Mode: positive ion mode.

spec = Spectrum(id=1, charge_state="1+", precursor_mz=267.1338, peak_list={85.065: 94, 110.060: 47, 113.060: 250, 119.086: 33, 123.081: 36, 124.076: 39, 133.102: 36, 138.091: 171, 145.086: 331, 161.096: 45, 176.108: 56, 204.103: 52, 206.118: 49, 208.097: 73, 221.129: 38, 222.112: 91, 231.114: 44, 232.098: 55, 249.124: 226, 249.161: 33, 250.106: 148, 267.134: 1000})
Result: Tentative composition C13H19N2O4+. Elutes at 2.3 min.
Fragment ions: 85.065 C5H9O+ (loss of C8H10N2O3) | 110.060 C6H8NO+ (loss of C7H11NO3) | 113.060 C6H9O2+ (loss of C7H10N2O2) | 119.086 C9H11+ (loss of C4H8N2O4) | 124.076 C7H10NO+ (loss of C6H9NO3) | 133.102 C10H13+ (loss of C3H6N2O4) | 138.091 C8H12NO+ (loss of C5H7NO3) | 145.086 C7H13O3+ (loss of C6H6N2O) | 161.096 C11H13O+ (loss of C2H6N2O3) | 176.108 C11H14NO+ (loss of C2H5NO3) | 204.103 C12H14NO2+ (loss of CH5NO2) | 206.118 C12H16NO2+ (loss of CH3NO2) | 208.097 C11H14NO3+ (loss of C2H5NO) | 221.129 C12H17N2O2+ (loss of CH2O2) | 231.114 C13H15N2O2+ (loss of 2 H2O) | 232.098 C13H14NO3+ (loss of H2O + NH3) | 249.124 C13H17N2O3+ (loss of H2O) | 267.134 C13H19N2O4+ (precursor)

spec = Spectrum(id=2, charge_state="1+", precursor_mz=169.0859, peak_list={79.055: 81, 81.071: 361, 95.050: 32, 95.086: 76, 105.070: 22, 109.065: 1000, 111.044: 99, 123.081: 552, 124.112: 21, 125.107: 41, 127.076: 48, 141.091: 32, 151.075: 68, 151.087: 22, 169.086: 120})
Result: Ion formula C9H13O3+; adduct and structure open. Elutes at 2.4 min.
Fragment ions: 79.055 C6H7+ (loss of C3H6O3) | 81.071 C6H9+ (loss of C3H4O3) | 95.086 C7H11+ (loss of C2H2O3) | 109.065 C7H9O+ (loss of C2H4O2) | 111.044 C6H7O2+ (loss of C3H6O) | 127.076 C7H11O2+ (loss of C2H2O) | 151.075 C9H11O2+ (loss of H2O) | 169.086 C9H13O3+ (precursor)

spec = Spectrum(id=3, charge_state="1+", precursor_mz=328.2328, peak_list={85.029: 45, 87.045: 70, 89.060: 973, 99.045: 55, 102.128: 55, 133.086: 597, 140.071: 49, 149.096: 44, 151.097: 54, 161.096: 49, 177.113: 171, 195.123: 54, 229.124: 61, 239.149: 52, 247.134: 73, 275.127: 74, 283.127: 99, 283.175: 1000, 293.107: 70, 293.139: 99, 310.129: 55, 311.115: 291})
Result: Ion C14H34NO7+, likely [M+NH4]+ of C14H30O7; structure open. Likely class: Organooxygen compounds. Elutes at 2.4 min.
Fragment ions: 85.029 C4H5O2+ | 87.045 C4H7O2+ | 89.060 C4H9O2+ | 99.045 C5H7O2+ | 133.086 C6H13O3+ (loss of C8H21NO4) | 151.097 C6H15O4+ (loss of C8H19NO3) | 161.096 C11H13O+ (loss of C3H21NO6) | 177.113 C8H17O4+ (loss of C6H17NO3) | 195.123 C8H19O5+ (loss of C6H15NO2) | 239.149 C10H23O6+ (loss of C4H11NO) | 283.175 C12H27O7+ (loss of C2H7N)

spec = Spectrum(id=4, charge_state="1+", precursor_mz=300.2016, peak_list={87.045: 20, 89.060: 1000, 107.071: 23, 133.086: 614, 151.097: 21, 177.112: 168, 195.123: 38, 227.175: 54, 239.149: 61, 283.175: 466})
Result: C12H26O7, seen as [M+NH4]+; assigned to Hexaethylene glycol, OCCOCCOCCOCCOCCOCCO. Likely class: Organooxygen compounds. Elutes at 2.4 min.
Ranked candidates for C12H26O7 [M+NH4]+: 0.95 Hexaethylene glycol, OCCOCCOCCOCCOCCOCCO | 0.05 other
Fragment ions: 89.060 C4H9O2+ | 133.086 C6H13O3+ (loss of C6H17NO4)

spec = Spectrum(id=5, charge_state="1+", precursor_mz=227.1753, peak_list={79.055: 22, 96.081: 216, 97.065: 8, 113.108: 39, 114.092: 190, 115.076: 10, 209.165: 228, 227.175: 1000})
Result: Ion formula C12H23N2O2+; adduct and structure open. Elutes at 2.4 min.
Fragment ions: 79.055 C6H7+ (loss of C6H16N2O2) | 96.081 C6H10N+ (loss of C6H13NO2) | 113.108 C6H13N2+ (loss of C6H10O2) | 114.092 C6H12NO+ (loss of C6H11NO) | 115.076 C6H11O2+ (loss of C6H12N2) | 209.165 C12H21N2O+ (loss of H2O) | 227.175 C12H23N2O2+ (precursor)

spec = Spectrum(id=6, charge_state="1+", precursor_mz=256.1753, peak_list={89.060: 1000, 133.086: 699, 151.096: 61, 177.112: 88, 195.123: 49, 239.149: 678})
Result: C10H22O6, seen as [M+NH4]+; assigned to pentaethylene glycol, OCCOCCOCCOCCOCCO. Likely class: Organooxygen compounds. Elutes at 2.4 min.
Ranked candidates for C10H22O6 [M+NH4]+: 0.91 pentaethylene glycol, OCCOCCOCCOCCOCCO | 0.09 other
Fragment ions: 89.060 C4H9O2+ (loss of C6H17NO4) | 133.086 C6H13O3+ (loss of C4H13NO3) | 151.096 C6H15O4+ (loss of C4H11NO2) | 177.112 C8H17O4+ (loss of C2H9NO2) | 195.123 C8H19O5+ (loss of C2H7NO)

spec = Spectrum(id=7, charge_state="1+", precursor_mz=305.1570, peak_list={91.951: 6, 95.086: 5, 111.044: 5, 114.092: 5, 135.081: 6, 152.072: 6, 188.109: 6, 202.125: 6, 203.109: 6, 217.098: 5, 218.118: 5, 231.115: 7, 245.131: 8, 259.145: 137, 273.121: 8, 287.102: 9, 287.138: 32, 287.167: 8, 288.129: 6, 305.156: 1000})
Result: Not annotated. Elutes at 2.4 min.

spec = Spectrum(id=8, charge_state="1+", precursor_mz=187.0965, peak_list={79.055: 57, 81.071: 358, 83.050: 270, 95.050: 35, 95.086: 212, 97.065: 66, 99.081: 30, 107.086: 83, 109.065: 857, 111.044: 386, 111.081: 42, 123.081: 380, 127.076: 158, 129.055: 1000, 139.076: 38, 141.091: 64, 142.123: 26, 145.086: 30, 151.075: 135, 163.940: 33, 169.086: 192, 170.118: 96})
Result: Ion formula C9H15O4+; adduct and structure open. Elutes at 2.5 min.
Fragment ions: 79.055 C6H7+ (loss of C3H8O4) | 81.071 C6H9+ (loss of C3H6O4) | 83.050 C5H7O+ (loss of C4H8O3) | 95.086 C7H11+ (loss of C2H4O4) | 97.065 C6H9O+ (loss of C3H6O3) | 107.086 C8H11+ (loss of CH4O4) | 109.065 C7H9O+ (loss of C2H6O3) | 111.044 C6H7O2+ (loss of C3H8O2) | 111.081 C7H11O+ (loss of C2H4O3) | 127.076 C7H11O2+ (loss of C2H4O2) | 129.055 C6H9O3+ (loss of C3H6O) | 141.091 C8H13O2+ (loss of CH2O2) | 151.075 C9H11O2+ (loss of 2 H2O) | 169.086 C9H13O3+ (loss of H2O)

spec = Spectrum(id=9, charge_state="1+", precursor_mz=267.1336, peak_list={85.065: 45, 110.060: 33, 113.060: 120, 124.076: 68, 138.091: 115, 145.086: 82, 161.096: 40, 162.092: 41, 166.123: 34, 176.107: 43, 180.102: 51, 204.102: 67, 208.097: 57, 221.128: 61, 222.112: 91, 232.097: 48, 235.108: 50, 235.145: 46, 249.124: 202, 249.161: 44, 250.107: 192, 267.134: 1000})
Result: Ion formula C13H19N2O4+; adduct and structure open. Elutes at 2.5 min.
Fragment ions: 85.065 C5H9O+ (loss of C8H10N2O3) | 110.060 C6H8NO+ (loss of C7H11NO3) | 113.060 C6H9O2+ (loss of C7H10N2O2) | 124.076 C7H10NO+ (loss of C6H9NO3) | 138.091 C8H12NO+ (loss of C5H7NO3) | 145.086 C7H13O3+ (loss of C6H6N2O) | 161.096 C11H13O+ (loss of C2H6N2O3) | 162.092 C10H12NO+ (loss of C3H7NO3) | 166.123 C10H16NO+ (loss of C3H3NO3) | 176.107 C11H14NO+ (loss of C2H5NO3) | 180.102 C10H14NO2+ (loss of C3H5NO2) | 204.102 C12H14NO2+ (loss of CH5NO2) | 208.097 C11H14NO3+ (loss of C2H5NO) | 221.128 C12H17N2O2+ (loss of CH2O2) | 232.097 C13H14NO3+ (loss of H2O + NH3) | 235.108 C12H15N2O3+ (loss of CH4O) | 249.124 C13H17N2O3+ (loss of H2O) | 267.134 C13H19N2O4+ (precursor)

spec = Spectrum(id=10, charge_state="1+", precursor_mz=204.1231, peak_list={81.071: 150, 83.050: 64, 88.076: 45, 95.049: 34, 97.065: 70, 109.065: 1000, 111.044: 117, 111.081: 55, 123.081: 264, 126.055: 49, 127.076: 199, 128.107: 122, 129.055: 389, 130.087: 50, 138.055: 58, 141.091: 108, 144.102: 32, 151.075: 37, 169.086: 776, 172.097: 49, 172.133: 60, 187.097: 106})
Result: Ion formula C9H18NO4+; adduct and structure open. Elutes at 2.5 min.
Fragment ions: 81.071 C6H9+ (loss of C3H9NO4) | 83.050 C5H7O+ (loss of C4H11NO3) | 97.065 C6H9O+ (loss of C3H9NO3) | 109.065 C7H9O+ (loss of C2H9NO3) | 111.044 C6H7O2+ (loss of C3H11NO2) | 111.081 C7H11O+ (loss of C2H7NO3) | 127.076 C7H11O2+ (loss of C2H7NO2) | 129.055 C6H9O3+ (loss of C3H9NO) | 141.091 C8H13O2+ (loss of CH5NO2) | 169.086 C9H13O3+ (loss of H2O + NH3) | 172.097 C8H14NO3+ (loss of CH4O) | 187.097 C9H15O4+ (loss of NH3)

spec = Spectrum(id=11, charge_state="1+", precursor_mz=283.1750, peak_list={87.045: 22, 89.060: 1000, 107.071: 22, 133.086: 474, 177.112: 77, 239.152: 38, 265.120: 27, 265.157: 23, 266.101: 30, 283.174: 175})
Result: Putatively Hexaethylene glycol (C12H26O7, [M+H]+): OCCOCCOCCOCCOCCOCCO. Class: Organic oxygen compounds / Organooxygen compounds. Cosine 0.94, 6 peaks. Elutes at 2.5 min.
Fragment ions: 87.045 C4H7O2+ (loss of C8H20O5) | 89.060 C4H9O2+ (loss of C8H18O5) | 133.086 C6H13O3+ (loss of C6H14O4) | 177.112 C8H17O4+ (loss of C4H10O3) | 283.174 C12H27O7+ (precursor)

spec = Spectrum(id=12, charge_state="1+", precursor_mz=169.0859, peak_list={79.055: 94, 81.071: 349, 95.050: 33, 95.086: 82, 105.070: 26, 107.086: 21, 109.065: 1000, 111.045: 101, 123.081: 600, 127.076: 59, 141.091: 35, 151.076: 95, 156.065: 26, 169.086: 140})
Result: Ion formula C9H13O3+; adduct and structure open. Elutes at 2.5 min.
Fragment ions: 79.055 C6H7+ (loss of C3H6O3) | 81.071 C6H9+ (loss of C3H4O3) | 95.086 C7H11+ (loss of C2H2O3) | 109.065 C7H9O+ (loss of C2H4O2) | 111.045 C6H7O2+ (loss of C3H6O) | 127.076 C7H11O2+ (loss of C2H2O) | 151.076 C9H11O2+ (loss of H2O) | 169.086 C9H13O3+ (precursor)

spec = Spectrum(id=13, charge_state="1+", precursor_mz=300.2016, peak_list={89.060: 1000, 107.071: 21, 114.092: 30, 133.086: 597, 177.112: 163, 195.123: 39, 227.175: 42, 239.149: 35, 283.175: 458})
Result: C12H26O7, seen as [M+NH4]+; assigned to Hexaethylene glycol, OCCOCCOCCOCCOCCOCCO. Likely class: Organooxygen compounds. Elutes at 2.5 min.
Ranked candidates for C12H26O7 [M+NH4]+: 0.95 Hexaethylene glycol, OCCOCCOCCOCCOCCOCCO | 0.05 other
Fragment ions: 89.060 C4H9O2+ | 133.086 C6H13O3+ (loss of C6H17NO4) | 283.175 C12H27O7+ (loss of NH3)

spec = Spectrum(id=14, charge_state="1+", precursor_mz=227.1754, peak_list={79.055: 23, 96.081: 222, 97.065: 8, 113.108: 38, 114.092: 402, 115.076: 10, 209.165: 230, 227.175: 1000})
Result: Ion formula C12H23N2O2+; adduct and structure open. Elutes at 2.5 min.
Fragment ions: 79.055 C6H7+ (loss of C6H16N2O2) | 96.081 C6H10N+ (loss of C6H13NO2) | 113.108 C6H13N2+ (loss of C6H10O2) | 114.092 C6H12NO+ (loss of C6H11NO) | 209.165 C12H21N2O+ (loss of H2O) | 227.175 C12H23N2O2+ (precursor)

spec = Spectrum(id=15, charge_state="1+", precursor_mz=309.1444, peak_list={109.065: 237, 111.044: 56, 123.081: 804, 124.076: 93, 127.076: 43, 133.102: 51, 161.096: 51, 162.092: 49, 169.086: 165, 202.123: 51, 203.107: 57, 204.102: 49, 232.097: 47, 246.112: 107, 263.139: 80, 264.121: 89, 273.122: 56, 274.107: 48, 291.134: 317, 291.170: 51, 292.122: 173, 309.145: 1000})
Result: Ion formula C15H21N2O5+; adduct and structure open. Elutes at 2.5 min.
Fragment ions: 109.065 C7H9O+ | 111.044 C6H7O2+ (loss of C9H14N2O3) | 124.076 C7H10NO+ (loss of C8H11NO4) | 127.076 C7H11O2+ (loss of C8H10N2O3) | 133.102 C10H13+ (loss of C5H8N2O5) | 161.096 C11H13O+ (loss of C4H8N2O4) | 162.092 C10H12NO+ (loss of C5H9NO4) | 169.086 C9H13O3+ (loss of C6H8N2O2) | 202.123 C13H16NO+ (loss of C2H5NO4) | 203.107 C13H15O2+ (loss of C2H6N2O3) | 204.102 C12H14NO2+ (loss of C3H7NO3) | 232.097 C13H14NO3+ (loss of C2H7NO2) | 309.145 C15H21N2O5+ (precursor)

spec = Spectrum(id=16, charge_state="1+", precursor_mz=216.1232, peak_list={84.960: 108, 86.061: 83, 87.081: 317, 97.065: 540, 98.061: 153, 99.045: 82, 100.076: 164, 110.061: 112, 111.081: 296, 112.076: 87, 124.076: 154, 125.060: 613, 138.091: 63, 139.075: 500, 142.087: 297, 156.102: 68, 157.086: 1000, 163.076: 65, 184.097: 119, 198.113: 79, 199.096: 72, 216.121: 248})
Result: Ion formula C10H18NO4+; adduct and structure open. Elutes at 2.5 min.
Fragment ions: 86.061 C4H8NO+ (loss of C6H10O3) | 87.081 C5H11O+ (loss of C5H7NO3) | 97.065 C6H9O+ (loss of C4H9NO3) | 98.061 C5H8NO+ (loss of C5H10O3) | 99.045 C5H7O2+ (loss of C5H11NO2) | 100.076 C5H10NO+ (loss of C5H8O3) | 110.061 C6H8NO+ (loss of C4H10O3) | 111.081 C7H11O+ (loss of C3H7NO3) | 112.076 C6H10NO+ (loss of C4H8O3) | 124.076 C7H10NO+ (loss of C3H8O3) | 125.060 C7H9O2+ (loss of C3H9NO2) | 138.091 C8H12NO+ (loss of C2H6O3) | 139.075 C8H11O2+ (loss of C2H7NO2) | 142.087 C7H12NO2+ (loss of C3H6O2) | 156.102 C8H14NO2+ (loss of C2H4O2) | 157.086 C8H13O3+ (loss of C2H5NO) | 163.076 C10H11O2+ (loss of 2 H2O + NH3) | 184.097 C9H14NO3+ (loss of CH4O) | 198.113 C10H16NO3+ (loss of H2O) | 199.096 C10H15O4+ (loss of NH3) | 216.121 C10H18NO4+ (precursor)

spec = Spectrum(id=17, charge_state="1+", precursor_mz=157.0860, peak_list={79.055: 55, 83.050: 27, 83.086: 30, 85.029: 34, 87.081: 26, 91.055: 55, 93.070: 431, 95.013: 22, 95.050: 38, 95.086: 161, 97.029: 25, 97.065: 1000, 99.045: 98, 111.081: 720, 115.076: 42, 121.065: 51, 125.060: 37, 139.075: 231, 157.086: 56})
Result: Ion formula C8H13O3+; adduct and structure open. Likely class: Lactones. Elutes at 2.5 min.
Fragment ions: 79.055 C6H7+ (loss of C2H6O3) | 91.055 C7H7+ (loss of CH6O3) | 93.070 C7H9+ (loss of CH2O2 + H2O) | 95.086 C7H11+ (loss of CH2O3) | 97.065 C6H9O+ (loss of C2H4O2) | 99.045 C5H7O2+ (loss of C3H6O) | 111.081 C7H11O+ (loss of CH2O2) | 115.076 C6H11O2+ (loss of C2H2O) | 121.065 C8H9O+ (loss of 2 H2O) | 139.075 C8H11O2+ (loss of H2O) | 157.086 C8H13O3+ (precursor)

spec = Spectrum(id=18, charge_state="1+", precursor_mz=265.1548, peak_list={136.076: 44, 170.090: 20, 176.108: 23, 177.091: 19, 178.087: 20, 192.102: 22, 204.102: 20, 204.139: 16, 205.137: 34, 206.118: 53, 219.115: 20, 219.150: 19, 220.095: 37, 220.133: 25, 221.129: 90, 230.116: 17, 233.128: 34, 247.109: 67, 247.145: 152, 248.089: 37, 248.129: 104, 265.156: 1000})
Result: Ion formula C14H21N2O3+; adduct and structure open. Elutes at 2.6 min.
Fragment ions: 136.076 C8H10NO+ (loss of C6H11NO2) | 176.108 C11H14NO+ (loss of C3H7NO2) | 177.091 C11H13O2+ (loss of C3H8N2O) | 178.087 C10H12NO2+ (loss of C4H9NO) | 192.102 C11H14NO2+ (loss of C3H7NO) | 204.102 C12H14NO2+ (loss of C2H7NO) | 204.139 C13H18NO+ (loss of CH3NO2) | 206.118 C12H16NO2+ (loss of C2H5NO) | 219.150 C13H19N2O+ (loss of CH2O2) | 220.133 C13H18NO2+ (loss of CH3NO) | 221.129 C12H17N2O2+ (loss of C2H4O) | 247.145 C14H19N2O2+ (loss of H2O) | 248.129 C14H18NO3+ (loss of NH3) | 265.156 C14H21N2O3+ (precursor)

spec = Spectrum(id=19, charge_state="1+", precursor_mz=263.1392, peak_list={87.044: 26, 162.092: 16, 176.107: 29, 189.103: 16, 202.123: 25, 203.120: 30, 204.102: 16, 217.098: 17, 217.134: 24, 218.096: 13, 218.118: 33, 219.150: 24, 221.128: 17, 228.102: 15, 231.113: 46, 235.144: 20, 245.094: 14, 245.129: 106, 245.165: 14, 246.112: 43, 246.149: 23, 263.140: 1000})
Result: Ion formula C14H19N2O3+; adduct and structure open. Elutes at 2.6 min.
Fragment ions: 87.044 C4H7O2+ (loss of C10H12N2O) | 162.092 C10H12NO+ (loss of C4H7NO2) | 176.107 C11H14NO+ (loss of C3H5NO2) | 189.103 C11H13N2O+ (loss of C3H6O2) | 202.123 C13H16NO+ (loss of CH3NO2) | 204.102 C12H14NO2+ (loss of C2H5NO) | 217.098 C12H13N2O2+ (loss of C2H6O) | 217.134 C13H17N2O+ (loss of CH2O2) | 218.118 C13H16NO2+ (loss of CH3NO) | 219.150 C13H19N2O+ (loss of CO2) | 221.128 C12H17N2O2+ (loss of C2H2O) | 228.102 C14H14NO2+ (loss of H2O + NH3) | 231.113 C13H15N2O2+ (loss of CH4O) | 235.144 C13H19N2O2+ (loss of CO) | 245.129 C14H17N2O2+ (loss of H2O) | 263.140 C14H19N2O3+ (precursor)

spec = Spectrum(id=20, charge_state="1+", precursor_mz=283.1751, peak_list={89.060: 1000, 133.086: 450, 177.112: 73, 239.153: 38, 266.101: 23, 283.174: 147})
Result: Level 2: Hexaethylene glycol | C12H26O7 | [M+H]+ | OCCOCCOCCOCCOCCOCCO. Belongs to Organooxygen compounds. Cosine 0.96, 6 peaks. Elutes at 2.6 min.
Fragment ions: 89.060 C4H9O2+ (loss of C8H18O5) | 133.086 C6H13O3+ (loss of C6H14O4) | 177.112 C8H17O4+ (loss of C4H10O3) | 283.174 C12H27O7+ (precursor)

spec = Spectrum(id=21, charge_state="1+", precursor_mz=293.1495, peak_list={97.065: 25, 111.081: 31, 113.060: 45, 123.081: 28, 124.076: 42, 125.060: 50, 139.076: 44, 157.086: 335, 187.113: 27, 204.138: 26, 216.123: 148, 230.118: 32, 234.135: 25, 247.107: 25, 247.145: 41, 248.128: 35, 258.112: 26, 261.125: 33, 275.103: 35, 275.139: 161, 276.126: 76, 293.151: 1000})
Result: Ion formula C15H21N2O4+; adduct and structure open. Elutes at 2.6 min.
Fragment ions: 97.065 C6H9O+ (loss of C9H12N2O3) | 111.081 C7H11O+ (loss of C8H10N2O3) | 113.060 C6H9O2+ (loss of C9H12N2O2) | 124.076 C7H10NO+ (loss of C8H11NO3) | 125.060 C7H9O2+ (loss of C8H12N2O2) | 139.076 C8H11O2+ (loss of C7H10N2O2) | 157.086 C8H13O3+ (loss of C7H8N2O) | 187.113 C13H15O+ (loss of C2H6N2O3) | 204.138 C13H18NO+ (loss of C2H3NO3) | 216.123 C10H18NO4+ (loss of C5H3N) | 230.118 C14H16NO2+ (loss of CH5NO2) | 247.145 C14H19N2O2+ (loss of CH2O2) | 248.128 C14H18NO3+ (loss of CH3NO) | 261.125 C14H17N2O3+ (loss of CH4O) | 275.139 C15H19N2O3+ (loss of H2O) | 293.151 C15H21N2O4+ (precursor)

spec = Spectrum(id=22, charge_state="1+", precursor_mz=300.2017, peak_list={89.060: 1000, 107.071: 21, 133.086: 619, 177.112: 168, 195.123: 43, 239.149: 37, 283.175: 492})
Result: C12H26O7, seen as [M+NH4]+; assigned to Hexaethylene glycol, OCCOCCOCCOCCOCCOCCO. Likely class: Organooxygen compounds. Elutes at 2.6 min.
Ranked candidates for C12H26O7 [M+NH4]+: 0.95 Hexaethylene glycol, OCCOCCOCCOCCOCCOCCO | 0.05 other
Fragment ions: 89.060 C4H9O2+ | 133.086 C6H13O3+ (loss of C6H17NO4) | 195.123 C8H19O5+ (loss of C4H11NO2)

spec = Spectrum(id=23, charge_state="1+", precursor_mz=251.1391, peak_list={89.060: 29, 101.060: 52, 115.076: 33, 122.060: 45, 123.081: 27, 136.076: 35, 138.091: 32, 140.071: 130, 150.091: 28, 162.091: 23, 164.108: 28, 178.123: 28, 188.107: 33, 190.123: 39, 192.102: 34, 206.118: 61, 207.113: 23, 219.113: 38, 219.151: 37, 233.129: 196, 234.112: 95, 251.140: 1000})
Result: Ion formula C13H19N2O3+; adduct and structure open. Elutes at 2.6 min.
Fragment ions: 101.060 C5H9O2+ (loss of C8H10N2O) | 115.076 C6H11O2+ (loss of C7H8N2O) | 122.060 C7H8NO+ (loss of C6H11NO2) | 136.076 C8H10NO+ (loss of C5H9NO2) | 138.091 C8H12NO+ (loss of C5H7NO2) | 140.071 C7H10NO2+ (loss of C6H9NO) | 150.091 C9H12NO+ (loss of C4H7NO2) | 162.091 C10H12NO+ (loss of C3H7NO2) | 164.108 C10H14NO+ (loss of C3H5NO2) | 178.123 C11H16NO+ (loss of C2H3NO2) | 188.107 C12H14NO+ (loss of CH5NO2) | 190.123 C12H16NO+ (loss of CH3NO2) | 192.102 C11H14NO2+ (loss of C2H5NO) | 206.118 C12H16NO2+ (loss of CH3NO) | 207.113 C11H15N2O2+ (loss of C2H4O) | 219.113 C12H15N2O2+ (loss of CH4O) | 233.129 C13H17N2O2+ (loss of H2O) | 234.112 C13H16NO3+ (loss of NH3) | 251.140 C13H19N2O3+ (precursor)

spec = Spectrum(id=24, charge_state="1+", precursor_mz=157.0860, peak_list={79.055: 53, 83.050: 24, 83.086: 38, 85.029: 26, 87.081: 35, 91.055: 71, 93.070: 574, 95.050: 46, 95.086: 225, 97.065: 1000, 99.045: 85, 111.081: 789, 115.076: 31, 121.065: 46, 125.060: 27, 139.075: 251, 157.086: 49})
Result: Ion formula C8H13O3+; adduct and structure open. Likely class: Lactones. Elutes at 2.6 min.
Fragment ions: 79.055 C6H7+ (loss of C2H6O3) | 91.055 C7H7+ (loss of CH6O3) | 93.070 C7H9+ (loss of CH2O2 + H2O) | 95.050 C6H7O+ (loss of C2H6O2) | 95.086 C7H11+ (loss of CH2O3) | 97.065 C6H9O+ (loss of C2H4O2) | 99.045 C5H7O2+ (loss of C3H6O) | 111.081 C7H11O+ (loss of CH2O2) | 121.065 C8H9O+ (loss of 2 H2O) | 139.075 C8H11O2+ (loss of H2O) | 157.086 C8H13O3+ (precursor)

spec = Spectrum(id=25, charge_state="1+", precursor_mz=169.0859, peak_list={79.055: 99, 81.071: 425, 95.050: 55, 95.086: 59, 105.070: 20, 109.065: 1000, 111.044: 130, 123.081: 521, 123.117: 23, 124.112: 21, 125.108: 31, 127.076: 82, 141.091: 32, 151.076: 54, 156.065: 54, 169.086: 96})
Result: Ion C9H13O3+, likely [M+H]+ of C9H12O3; structure open. Elutes at 2.7 min.
Ranked candidates for C9H12O3 [M+H]+: 0.24 3-methyl-2-(3-oxobutyl)-2H-furan-5-one, CC(=O)CCC1OC(=O)C=C1C | 0.08 CC(=O)CCC1=C(C)COC1=O (in silico) | 0.05 3,5-dimethyl-5-(2-oxopropyl)furan-2-one, CC(=O)CC1(C)C=C(C)C(=O)O1 | 0.03 2-(3-oxobutyl)cyclopentane-1,3-dione, CC(=O)CCC1C(=O)CCC1=O | 0.60 other
Fragment ions: 79.055 C6H7+ (loss of C3H6O3) | 81.071 C6H9+ (loss of C3H4O3) | 95.050 C6H7O+ (loss of C3H6O2) | 95.086 C7H11+ (loss of C2H2O3) | 109.065 C7H9O+ (loss of C2H4O2) | 111.044 C6H7O2+ (loss of C3H6O) | 127.076 C7H11O2+ (loss of C2H2O) | 151.076 C9H11O2+ (loss of H2O) | 169.086 C9H13O3+ (precursor)

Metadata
Source given for the study: environmental samples
Mass spectrometer: Q Exactive
Sample: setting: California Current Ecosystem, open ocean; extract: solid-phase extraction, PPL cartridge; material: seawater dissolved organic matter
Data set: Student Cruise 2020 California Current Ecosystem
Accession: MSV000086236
